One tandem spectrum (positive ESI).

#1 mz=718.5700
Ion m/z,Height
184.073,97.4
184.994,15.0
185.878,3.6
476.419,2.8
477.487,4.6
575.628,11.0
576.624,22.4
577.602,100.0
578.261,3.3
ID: Lipid: PC O-32:1 (C40H80NO7P, [M+H]+). Sum composition; the individual chains are not resolved. Elutes at 54.9 min.

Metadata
Organism: Homo sapiens
Acquired on: LTQ Orbitrap Velos
Study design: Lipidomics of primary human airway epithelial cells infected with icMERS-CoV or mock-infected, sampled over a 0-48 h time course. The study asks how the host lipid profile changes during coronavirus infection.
Sample: treatment: mock infection; method: lipidomics LC-MS/MS positive mode, HSS T3 column, LTQ Orbitrap Velos; material: primary human airway epithelial cells; time: 36 h
Project: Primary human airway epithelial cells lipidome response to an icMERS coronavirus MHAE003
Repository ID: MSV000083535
